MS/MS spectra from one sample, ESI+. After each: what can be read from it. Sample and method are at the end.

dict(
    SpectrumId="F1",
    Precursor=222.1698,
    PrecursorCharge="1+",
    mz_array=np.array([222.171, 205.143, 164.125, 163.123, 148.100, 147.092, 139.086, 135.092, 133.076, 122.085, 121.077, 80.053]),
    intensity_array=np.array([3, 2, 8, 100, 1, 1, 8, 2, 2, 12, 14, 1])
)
C11H20N5+; most likely C11H19N5 as [M+H]+. No structure assigned. Likely class: Diazines. (p = 0.99). Retention time: 3.1 min.
Peak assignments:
222.171 C11H20N5+ (precursor)
163.123 C10H15N2+ (loss of CH5N3)
121.077 C7H9N2+

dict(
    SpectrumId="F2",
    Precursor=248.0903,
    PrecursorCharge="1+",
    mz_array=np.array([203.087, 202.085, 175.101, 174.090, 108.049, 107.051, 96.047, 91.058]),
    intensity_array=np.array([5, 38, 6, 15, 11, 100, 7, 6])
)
C13H14NO4+ fits the precursor and fragments; [M+H]+ of C13H13NO4. Structure not assigned. Retention time: 3.2 min.
Peak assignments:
202.085 C12H12NO2+ (loss of CH2O2)
174.090 C11H12NO+ (loss of C2H2O3)
107.051 C7H7O+

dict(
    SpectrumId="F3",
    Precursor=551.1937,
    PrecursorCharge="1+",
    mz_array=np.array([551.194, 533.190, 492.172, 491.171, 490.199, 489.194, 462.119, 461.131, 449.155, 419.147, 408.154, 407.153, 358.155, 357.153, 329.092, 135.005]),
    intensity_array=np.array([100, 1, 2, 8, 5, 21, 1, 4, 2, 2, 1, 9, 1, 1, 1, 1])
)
C21H36NaO15+; most likely C21H36O15 as [M+Na]+. No structure assigned. (p = 0.94). Retention time: 3.3 min.
Peak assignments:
551.194 C21H36NaO15+ (precursor)
533.190 C21H34NaO14+ (loss of H2O)
491.171 C19H32NaO13+ (loss of C2H4O2)
489.194 C20H34NaO12+ (loss of CH2O3)
449.155 C15H29O15+
135.005 C5H4NaO3+

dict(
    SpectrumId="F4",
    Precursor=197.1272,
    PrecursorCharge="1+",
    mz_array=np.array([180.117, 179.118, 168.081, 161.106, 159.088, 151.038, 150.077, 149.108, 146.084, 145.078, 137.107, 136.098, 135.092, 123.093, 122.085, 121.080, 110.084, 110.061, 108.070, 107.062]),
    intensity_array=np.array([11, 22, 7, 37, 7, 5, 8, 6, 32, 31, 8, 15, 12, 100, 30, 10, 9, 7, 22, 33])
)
C10H17N2O2+; most likely C10H16N2O2 as [M+H]+. No structure assigned. Likely class: Diazines. (p = 0.97). Retention time: 3.2 min.
Peak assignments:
179.118 C10H15N2O+ (loss of H2O)
161.106 C10H13N2+ (loss of 2 H2O)
149.108 C9H13N2+ (loss of CH4O2)
145.078 C9H9N2+ (loss of CH8O2)
137.107 C8H13N2+ (loss of C2H4O2)
135.092 C8H11N2+ (loss of C2H6O2)
123.093 C7H11N2+ (loss of C3H6O2)
110.061 C6H8NO+ (loss of C4H9NO)
107.062 C6H7N2+ (loss of C4H10O2)

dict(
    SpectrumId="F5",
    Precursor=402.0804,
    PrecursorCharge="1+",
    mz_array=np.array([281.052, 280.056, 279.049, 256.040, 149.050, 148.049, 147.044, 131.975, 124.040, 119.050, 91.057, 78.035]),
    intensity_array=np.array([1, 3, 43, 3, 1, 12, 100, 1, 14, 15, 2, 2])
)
C19H16NO9+; most likely C19H15NO9 as [M+H]+. No structure assigned. Likely class: Carboxylic acids and derivatives. (p = 0.98). Retention time: 3.2 min.
Peak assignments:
279.049 C13H11O7+
147.044 C9H7O2+
124.040 C6H6NO2+
119.050 C8H7O+
Ranked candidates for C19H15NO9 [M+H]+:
O=C(C=Cc1ccc(O)cc1)OC(C(=O)O)C(OC(=O)c1cccnc1)C(=O)O (in silico), p=21%
not listed, p=79%

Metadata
Source given for the study: food metagenome
Mass spectrometer: maXis
Extract: ethanol
Method: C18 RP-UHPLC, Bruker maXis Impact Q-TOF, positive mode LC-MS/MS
Material: food and beverage
Study: Global Foodomics dataset 3500
Repository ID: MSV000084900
